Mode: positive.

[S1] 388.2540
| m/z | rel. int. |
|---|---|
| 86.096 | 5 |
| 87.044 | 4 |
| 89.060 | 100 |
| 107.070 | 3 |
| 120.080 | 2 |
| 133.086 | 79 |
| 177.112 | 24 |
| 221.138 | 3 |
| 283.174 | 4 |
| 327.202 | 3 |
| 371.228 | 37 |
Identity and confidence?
Best structure, with high confidence: Octaethylene glycol, OCCOCCOCCOCCOCCOCCOCCOCCO (C16H34O9, [M+NH4]+). It comes off at 1.9 min.
Ranked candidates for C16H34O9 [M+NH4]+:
Octaethylene glycol, OCCOCCOCCOCCOCCOCCOCCOCCO: 0.91
not listed: 0.09
Peak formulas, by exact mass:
m/z 371.228 C16H35O9+
m/z 283.174 C12H27O7+ (piece *OCCOCCOCCOCCOCCOCCO)
m/z 177.112 C8H17O4+ (piece *CCOCCOCCOCCO)
m/z 133.086 C6H13O3+ (piece *CCOCCOCCO)
m/z 89.060 C4H9O2+ (piece *CCOCCO)

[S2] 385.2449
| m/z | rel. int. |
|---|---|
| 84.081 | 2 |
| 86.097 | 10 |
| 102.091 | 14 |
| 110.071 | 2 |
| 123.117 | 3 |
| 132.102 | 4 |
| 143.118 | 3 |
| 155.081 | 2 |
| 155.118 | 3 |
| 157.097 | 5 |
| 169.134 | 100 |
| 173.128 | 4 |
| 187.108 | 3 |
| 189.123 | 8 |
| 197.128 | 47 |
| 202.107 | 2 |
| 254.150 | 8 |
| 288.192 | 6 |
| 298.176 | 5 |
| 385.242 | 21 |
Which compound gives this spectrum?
Likely formula C18H32N4O5 ([M+H]+, ion C18H33N4O5+). Likely class: Polypeptides. It comes off at 2.0 min.
Ranked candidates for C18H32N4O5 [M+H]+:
CCC(C)C(NC(=O)CNC(=O)C(NC(=O)C1CCCN1)C(C)C)C(=O)O (in silico): 0.06
CC(C)CC(NC(=O)CNC(=O)C(NC(=O)C1CCCN1)C(C)C)C(=O)O (in silico): 0.04
not listed: 0.90
Peak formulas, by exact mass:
m/z 385.242 C18H33N4O5+ (precursor)
m/z 298.176 C14H24N3O4+
m/z 288.192 C13H26N3O4+
m/z 254.150 C12H20N3O3+
m/z 197.128 C10H17N2O2+
m/z 189.123 C8H17N2O3+
m/z 173.128 C8H17N2O2+
m/z 169.134 C9H17N2O+
m/z 157.097 C7H13N2O2+
m/z 132.102 C6H14NO2+
m/z 102.091 C5H12NO+
m/z 86.097 C5H12N+

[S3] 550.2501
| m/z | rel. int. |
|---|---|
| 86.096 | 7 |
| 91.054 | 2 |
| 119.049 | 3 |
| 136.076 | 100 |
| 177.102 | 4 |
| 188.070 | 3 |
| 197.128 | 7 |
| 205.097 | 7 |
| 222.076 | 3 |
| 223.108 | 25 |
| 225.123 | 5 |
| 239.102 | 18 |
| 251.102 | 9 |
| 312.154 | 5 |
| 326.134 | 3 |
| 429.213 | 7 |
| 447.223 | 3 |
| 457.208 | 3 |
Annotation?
Likely formula C25H35N5O9 ([M+H]+, ion C25H36N5O9+). Likely class: Polypeptides. It comes off at 2.1 min.
Ranked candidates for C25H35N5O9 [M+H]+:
CC(C)CC(NC(=O)C1CCC(=O)N1)C(=O)NC(CO)C(=O)NC(Cc1ccc(O)cc1)C(=O)NCC(=O)O (in silico): 0.12
CCC(C)C(NC(=O)C1CCC(=O)N1)C(=O)NC(CO)C(=O)NC(Cc1ccc(O)cc1)C(=O)NCC(=O)O (in silico): 0.04
not listed: 0.84
Peak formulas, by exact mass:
m/z 312.154 C14H22N3O5+
m/z 251.102 C12H15N2O4+
m/z 239.102 C11H15N2O4+
m/z 225.123 C11H17N2O3+
m/z 223.108 C11H15N2O3+
m/z 205.097 C11H13N2O2+
m/z 197.128 C10H17N2O2+
m/z 136.076 C8H10NO+
m/z 86.096 C5H12N+

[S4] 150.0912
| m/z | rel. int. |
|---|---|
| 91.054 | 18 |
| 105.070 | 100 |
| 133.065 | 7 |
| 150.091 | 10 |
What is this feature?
Ion formula C9H12NO+; adduct and structure open. Likely class: Benzene and substituted derivatives. It comes off at 2.2 min.
Peak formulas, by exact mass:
m/z 150.091 C9H12NO+ (precursor)
m/z 133.065 C9H9O+
m/z 105.070 C8H9+
m/z 91.054 C7H7+

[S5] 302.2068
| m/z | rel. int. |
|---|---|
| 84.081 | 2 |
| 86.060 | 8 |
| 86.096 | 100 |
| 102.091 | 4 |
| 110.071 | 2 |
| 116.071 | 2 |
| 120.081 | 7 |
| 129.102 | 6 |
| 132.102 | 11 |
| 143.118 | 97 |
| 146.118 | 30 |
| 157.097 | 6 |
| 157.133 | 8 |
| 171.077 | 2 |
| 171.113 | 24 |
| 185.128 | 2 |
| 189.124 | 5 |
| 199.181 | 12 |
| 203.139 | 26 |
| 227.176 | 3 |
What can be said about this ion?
Likely formula C14H27N3O4 ([M+H]+, ion C14H28N3O4+). It comes off at 2.2 min.
Peak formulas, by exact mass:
m/z 203.139 C9H19N2O3+
m/z 199.181 C11H23N2O+
m/z 189.124 C8H17N2O3+
m/z 171.113 C8H15N2O2+
m/z 157.133 C8H17N2O+
m/z 157.097 C7H13N2O2+
m/z 146.118 C7H16NO2+
m/z 143.118 C7H15N2O+
m/z 132.102 C6H14NO2+
m/z 129.102 C6H13N2O+
m/z 120.081 C8H10N+
m/z 102.091 C5H12NO+
m/z 86.096 C5H12N+
m/z 86.060 C4H8NO+

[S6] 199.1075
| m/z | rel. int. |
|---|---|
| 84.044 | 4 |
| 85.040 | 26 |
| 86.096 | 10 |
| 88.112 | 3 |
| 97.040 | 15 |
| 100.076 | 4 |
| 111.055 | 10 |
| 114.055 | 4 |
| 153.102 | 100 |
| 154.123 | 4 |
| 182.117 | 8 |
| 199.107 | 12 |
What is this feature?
Likely formula C9H14N2O3 ([M+H]+, ion C9H15N2O3+). Likely class: Carboxylic acids and derivatives. It comes off at 2.2 min.
Ranked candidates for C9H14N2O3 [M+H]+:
2-[(2-isocyanoacetyl)amino]-4-methylpentanoic acid, [C-]#[N+]CC(=O)NC(CC(C)C)C(=O)O: 0.25
4-methyl-2-(2-oxo-1H-imidazol-3-yl)pentanoic acid, CC(C)CC(C(=O)O)n1cc[nH]c1=O: 0.07
not listed: 0.68
Peak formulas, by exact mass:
m/z 199.107 C9H15N2O3+ (precursor)
m/z 153.102 C8H13N2O+
m/z 114.055 C5H8NO2+
m/z 111.055 C5H7N2O+
m/z 97.040 C4H5N2O+
m/z 86.096 C5H12N+
m/z 85.040 C3H5N2O+

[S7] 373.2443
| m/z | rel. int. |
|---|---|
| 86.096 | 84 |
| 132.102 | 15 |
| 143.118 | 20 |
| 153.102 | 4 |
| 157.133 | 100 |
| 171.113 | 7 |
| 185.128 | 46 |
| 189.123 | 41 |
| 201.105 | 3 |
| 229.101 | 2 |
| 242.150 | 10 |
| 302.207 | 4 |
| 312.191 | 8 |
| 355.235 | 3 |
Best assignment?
Likely formula C17H32N4O5 ([M+H]+, ion C17H33N4O5+). Likely class: Polypeptides. It comes off at 2.2 min.
Peak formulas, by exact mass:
m/z 312.191 C15H26N3O4+
m/z 242.150 C11H20N3O3+
m/z 189.123 C8H17N2O3+
m/z 185.128 C9H17N2O2+
m/z 171.113 C8H15N2O2+
m/z 157.133 C8H17N2O+
m/z 153.102 C8H13N2O+
m/z 143.118 C7H15N2O+
m/z 132.102 C6H14NO2+
m/z 86.096 C5H12N+

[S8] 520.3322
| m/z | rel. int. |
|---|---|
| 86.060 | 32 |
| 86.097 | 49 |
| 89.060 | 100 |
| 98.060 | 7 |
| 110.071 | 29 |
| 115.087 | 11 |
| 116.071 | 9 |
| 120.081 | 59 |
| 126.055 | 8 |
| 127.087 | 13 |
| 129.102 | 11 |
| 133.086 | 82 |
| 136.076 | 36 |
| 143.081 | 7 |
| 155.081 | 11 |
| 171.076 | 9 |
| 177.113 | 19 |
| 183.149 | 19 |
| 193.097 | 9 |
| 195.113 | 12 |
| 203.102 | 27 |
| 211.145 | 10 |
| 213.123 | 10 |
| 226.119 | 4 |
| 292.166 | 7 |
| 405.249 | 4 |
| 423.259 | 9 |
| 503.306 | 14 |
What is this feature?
Ion formula C22H50NO12+; adduct and structure open. Likely class: Organooxygen compounds. It comes off at 2.2 min.
Peak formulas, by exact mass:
m/z 503.306 C22H47O12+
m/z 423.259 C20H39O9+
m/z 177.113 C8H17O4+
m/z 133.086 C6H13O3+
m/z 89.060 C4H9O2+

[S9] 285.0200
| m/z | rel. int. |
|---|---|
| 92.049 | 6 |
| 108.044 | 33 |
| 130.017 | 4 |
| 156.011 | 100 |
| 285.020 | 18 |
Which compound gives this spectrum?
[M+H]+, C10H9ClN4O2S, c1cc(S(=O)(=O)Nc2ccc(Cl)nn2)ccc1N, Sulfachloropyridazine [level 2]. It comes off at 2.3 min.
Peak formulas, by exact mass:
m/z 285.020 C10H10ClN4O2S+ (precursor)
m/z 156.011 C6H6NO2S+ (piece *S(=O)(=O)c1ccc(N)cc1)
m/z 130.017 C4H5ClN3+ (piece *Nc1ccc(Cl)nn1)
m/z 108.044 C6H6NO+
m/z 92.049 C6H6N+ (piece *c1ccc(N)cc1)

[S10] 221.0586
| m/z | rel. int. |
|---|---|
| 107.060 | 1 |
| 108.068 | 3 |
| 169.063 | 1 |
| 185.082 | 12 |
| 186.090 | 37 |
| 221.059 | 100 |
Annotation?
Likely formula C10H9ClN4 ([M+H]+, ion C10H10ClN4+). It comes off at 2.3 min.
Ranked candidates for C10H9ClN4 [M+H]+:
4-N-(6-chloropyridazin-3-yl)benzene-1,4-diamine, Nc1ccc(Nc2ccc(Cl)nn2)cc1: 0.23
4-N-(5-chloropyrimidin-2-yl)benzene-1,4-diamine, Nc1ccc(Nc2ncc(Cl)cn2)cc1: 0.04
Nc1ccc(Nc2nccc(Cl)n2)cc1 (in silico): 0.03
not listed: 0.70
Peak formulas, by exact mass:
m/z 221.059 C10H10ClN4+ (precursor)
m/z 186.090 C10H10N4+•
m/z 185.082 C10H9N4+

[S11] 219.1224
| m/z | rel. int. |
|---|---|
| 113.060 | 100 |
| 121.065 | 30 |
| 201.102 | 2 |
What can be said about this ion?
Likely formula C10H18O5 ([M+H]+, ion C10H19O5+). It comes off at 2.3 min.
Ranked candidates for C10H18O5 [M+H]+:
2-[2-(2-hydroxyethoxy)ethoxy]ethyl 2-methylprop-2-enoate, C=C(C)C(=O)OCCOCCOCCO: 0.12
O=C(OCCOCCOCCO)C1CC1 (in silico): 0.04
CC(=O)CCCC(=O)OCCOCCO (in silico): 0.03
not listed: 0.81
Peak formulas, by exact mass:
m/z 121.065 C8H9O+
m/z 113.060 C6H9O2+

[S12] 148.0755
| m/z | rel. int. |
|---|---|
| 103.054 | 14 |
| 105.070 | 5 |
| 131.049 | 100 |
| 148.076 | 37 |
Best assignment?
Ion formula C9H10NO+; adduct and structure open. Likely class: Cinnamic acids and derivatives. It comes off at 2.3 min.
Peak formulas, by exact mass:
m/z 148.076 C9H10NO+ (precursor)
m/z 131.049 C9H7O+
m/z 105.070 C8H9+
m/z 103.054 C8H7+

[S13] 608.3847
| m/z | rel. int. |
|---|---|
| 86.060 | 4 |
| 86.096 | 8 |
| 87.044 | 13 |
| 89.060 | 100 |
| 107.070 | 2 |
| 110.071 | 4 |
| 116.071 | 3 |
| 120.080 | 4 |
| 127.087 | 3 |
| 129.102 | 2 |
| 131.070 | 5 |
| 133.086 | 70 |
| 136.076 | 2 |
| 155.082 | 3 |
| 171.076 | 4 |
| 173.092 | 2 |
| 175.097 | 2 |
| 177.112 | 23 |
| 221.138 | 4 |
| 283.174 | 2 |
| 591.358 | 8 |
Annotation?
Ion formula C26H58NO14+; adduct and structure open. Likely class: Organooxygen compounds. It comes off at 2.4 min.
Peak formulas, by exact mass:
m/z 591.358 C26H55O14+
m/z 177.112 C8H17O4+
m/z 133.086 C6H13O3+
m/z 131.070 C6H11O3+
m/z 89.060 C4H9O2+
m/z 87.044 C4H7O2+

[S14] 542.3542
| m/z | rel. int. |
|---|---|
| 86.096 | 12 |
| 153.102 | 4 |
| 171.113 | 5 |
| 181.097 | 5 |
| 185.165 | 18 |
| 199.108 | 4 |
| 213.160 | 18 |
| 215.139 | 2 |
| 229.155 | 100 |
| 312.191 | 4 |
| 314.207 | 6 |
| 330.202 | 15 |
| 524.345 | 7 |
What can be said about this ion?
Likely formula C26H47N5O7 ([M+H]+, ion C26H48N5O7+). Likely class: Polypeptides. It comes off at 2.4 min.
Peak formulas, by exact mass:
m/z 524.345 C26H46N5O6+
m/z 330.202 C15H28N3O5+
m/z 314.207 C15H28N3O4+
m/z 312.191 C15H26N3O4+
m/z 229.155 C11H21N2O3+
m/z 213.160 C11H21N2O2+
m/z 199.108 C9H15N2O3+
m/z 185.165 C10H21N2O+
m/z 181.097 C9H13N2O2+
m/z 171.113 C8H15N2O2+
m/z 86.096 C5H12N+

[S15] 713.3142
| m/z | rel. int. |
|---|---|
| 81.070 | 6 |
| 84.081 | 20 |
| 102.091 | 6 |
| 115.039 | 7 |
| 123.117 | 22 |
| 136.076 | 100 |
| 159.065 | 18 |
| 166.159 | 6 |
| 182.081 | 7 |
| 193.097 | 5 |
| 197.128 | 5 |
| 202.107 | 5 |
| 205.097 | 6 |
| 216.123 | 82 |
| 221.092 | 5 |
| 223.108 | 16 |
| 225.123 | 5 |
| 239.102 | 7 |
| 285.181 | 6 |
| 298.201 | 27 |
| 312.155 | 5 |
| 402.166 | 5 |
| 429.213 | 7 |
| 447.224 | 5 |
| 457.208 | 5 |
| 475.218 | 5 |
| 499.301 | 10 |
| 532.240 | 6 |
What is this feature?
Likely formula C34H44N6O11 ([M+H]+, ion C34H45N6O11+). Likely class: Polypeptides. It comes off at 2.4 min.
Ranked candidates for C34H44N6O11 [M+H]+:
CC(C)CC(NC(=O)C1CCC(=O)N1)C(=O)NC(CO)C(=O)NC(Cc1ccc(O)cc1)C(=O)NCC(=O)NC(Cc1ccc(O)cc1)C(=O)O (in silico): 0.14
CCC(C)C(NC(=O)C1CCC(=O)N1)C(=O)NC(CO)C(=O)NC(Cc1ccc(O)cc1)C(=O)NCC(=O)NC(Cc1ccc(O)cc1)C(=O)O (in silico): 0.04
not listed: 0.82
Peak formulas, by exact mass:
m/z 532.240 C25H34N5O8+
m/z 402.166 C20H24N3O6+
m/z 312.155 C14H22N3O5+
m/z 298.201 C16H28NO4+
m/z 285.181 C14H25N2O4+
m/z 239.102 C11H15N2O4+
m/z 225.123 C11H17N2O3+
m/z 223.108 C11H15N2O3+
m/z 221.092 C11H13N2O3+
m/z 216.123 C10H18NO4+
m/z 205.097 C11H13N2O2+
m/z 202.107 C9H16NO4+
m/z 197.128 C10H17N2O2+
m/z 193.097 C10H13N2O2+
m/z 182.081 C9H12NO3+
m/z 166.159 C11H20N+
m/z 159.065 C7H11O4+
m/z 136.076 C8H10NO+
m/z 123.117 C9H15+
m/z 115.039 C5H7O3+
m/z 102.091 C5H12NO+
m/z 84.081 C5H10N+
m/z 81.070 C6H9+

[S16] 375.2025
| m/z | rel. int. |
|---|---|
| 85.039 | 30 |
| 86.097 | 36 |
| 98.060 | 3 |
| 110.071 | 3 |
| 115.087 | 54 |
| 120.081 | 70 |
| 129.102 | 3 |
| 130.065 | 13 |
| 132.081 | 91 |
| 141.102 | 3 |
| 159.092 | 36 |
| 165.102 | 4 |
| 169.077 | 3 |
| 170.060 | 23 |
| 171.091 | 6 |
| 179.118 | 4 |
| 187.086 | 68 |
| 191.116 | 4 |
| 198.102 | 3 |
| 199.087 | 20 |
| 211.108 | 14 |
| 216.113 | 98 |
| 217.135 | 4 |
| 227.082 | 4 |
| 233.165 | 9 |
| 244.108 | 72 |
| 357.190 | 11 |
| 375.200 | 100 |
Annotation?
Unassigned. It comes off at 2.5 min.

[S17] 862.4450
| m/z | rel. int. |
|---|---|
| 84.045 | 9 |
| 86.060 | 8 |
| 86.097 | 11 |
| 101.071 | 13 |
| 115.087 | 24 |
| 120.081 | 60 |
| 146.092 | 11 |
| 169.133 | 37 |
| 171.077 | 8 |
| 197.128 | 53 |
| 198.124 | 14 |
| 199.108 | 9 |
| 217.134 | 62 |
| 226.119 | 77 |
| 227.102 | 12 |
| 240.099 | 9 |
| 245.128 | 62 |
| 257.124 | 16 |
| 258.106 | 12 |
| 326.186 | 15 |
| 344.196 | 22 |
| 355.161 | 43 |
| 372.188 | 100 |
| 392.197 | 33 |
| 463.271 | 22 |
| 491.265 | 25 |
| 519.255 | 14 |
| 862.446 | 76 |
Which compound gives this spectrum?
Likely formula C43H59N9O10 ([M+H]+, ion C43H60N9O10+). It comes off at 2.6 min.
Ranked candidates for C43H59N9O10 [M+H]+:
CC(C)C(N)C(=O)N1CCCC1C(=O)NC(Cc1ccccc1)C(=O)NC(Cc1ccccc1)C(=O)N1CCCC1C(=O)NC(CCC(N)=O)C(=O)NC(CCC(N)=O)C(=O)O (in silico): 0.21
not listed: 0.79
Peak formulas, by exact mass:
m/z 862.446 C43H60N9O10+ (precursor)
m/z 519.255 C24H35N6O7+
m/z 344.196 C19H26N3O3+
m/z 326.186 C19H24N3O2+
m/z 245.128 C14H17N2O2+
m/z 240.099 C11H10N7+
m/z 227.102 C10H15N2O4+
m/z 226.119 C10H16N3O3+
m/z 217.134 C13H17N2O+
m/z 199.108 C9H15N2O3+
m/z 198.124 C9H16N3O2+
m/z 197.128 C10H17N2O2+
m/z 171.077 C7H11N2O3+
m/z 169.133 C9H17N2O+
m/z 146.092 C5H12N3O2+
m/z 120.081 C8H10N+
m/z 115.087 C5H11N2O+
m/z 101.071 C4H9N2O+
m/z 86.097 C5H12N+
m/z 86.060 C4H8NO+
m/z 84.045 C4H6NO+

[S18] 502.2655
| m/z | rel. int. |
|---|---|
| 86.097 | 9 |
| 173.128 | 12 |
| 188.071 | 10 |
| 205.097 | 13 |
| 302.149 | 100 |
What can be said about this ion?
Likely formula C25H35N5O6 ([M+H]+, ion C25H36N5O6+). It comes off at 2.6 min.
Ranked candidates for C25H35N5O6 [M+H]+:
CCC(C)C(NC(=O)C(N)CO)C(=O)N1CCCC1C(=O)NC(Cc1c[nH]c2ccccc12)C(=O)O (in silico): 0.13
CC(C)CC(NC(=O)C(N)CO)C(=O)N1CCCC1C(=O)NC(Cc1c[nH]c2ccccc12)C(=O)O (in silico): 0.08
not listed: 0.79
Peak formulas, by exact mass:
m/z 302.149 C16H20N3O3+
m/z 205.097 C11H13N2O2+
m/z 188.071 C11H10NO2+
m/z 173.128 C8H17N2O2+
m/z 86.097 C5H12N+

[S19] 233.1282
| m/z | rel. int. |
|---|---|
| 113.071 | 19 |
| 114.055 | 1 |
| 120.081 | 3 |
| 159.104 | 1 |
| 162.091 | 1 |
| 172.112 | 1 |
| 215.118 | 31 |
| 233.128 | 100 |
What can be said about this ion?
Likely formula C13H16N2O2 ([M+H]+, ion C13H17N2O2+). It comes off at 2.6 min.
Peak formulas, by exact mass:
m/z 233.128 C13H17N2O2+ (precursor)
m/z 215.118 C13H15N2O+
m/z 120.081 C8H10N+
m/z 113.071 C5H9N2O+

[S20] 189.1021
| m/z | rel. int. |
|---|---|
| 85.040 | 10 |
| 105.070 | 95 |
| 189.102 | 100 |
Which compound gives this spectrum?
Likely formula C11H12N2O ([M+H]+, ion C11H13N2O+). It comes off at 2.6 min.
Peak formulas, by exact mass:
m/z 189.102 C11H13N2O+ (precursor)
m/z 105.070 C8H9+
m/z 85.040 C3H5N2O+

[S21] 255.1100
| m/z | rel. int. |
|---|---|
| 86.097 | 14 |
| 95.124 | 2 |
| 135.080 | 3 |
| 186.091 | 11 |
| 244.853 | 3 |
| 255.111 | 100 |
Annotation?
Unassigned. It comes off at 2.6 min.

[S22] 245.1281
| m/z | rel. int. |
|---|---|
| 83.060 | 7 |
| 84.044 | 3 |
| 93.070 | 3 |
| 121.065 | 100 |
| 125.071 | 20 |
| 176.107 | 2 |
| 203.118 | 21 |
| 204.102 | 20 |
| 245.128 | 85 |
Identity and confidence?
Ion formula C14H17N2O2+; adduct and structure open. It comes off at 2.6 min.
Peak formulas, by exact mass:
m/z 245.128 C14H17N2O2+ (precursor)
m/z 204.102 C12H14NO2+
m/z 203.118 C12H15N2O+
m/z 125.071 C6H9N2O+
m/z 121.065 C8H9O+
m/z 83.060 C4H7N2+

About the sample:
Organism: Homo sapiens
Instrument: Q Exactive
This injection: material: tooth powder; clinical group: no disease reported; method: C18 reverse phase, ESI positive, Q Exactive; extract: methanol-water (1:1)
Title: phase2 1000 teeth
Tags: Teeth, Stains
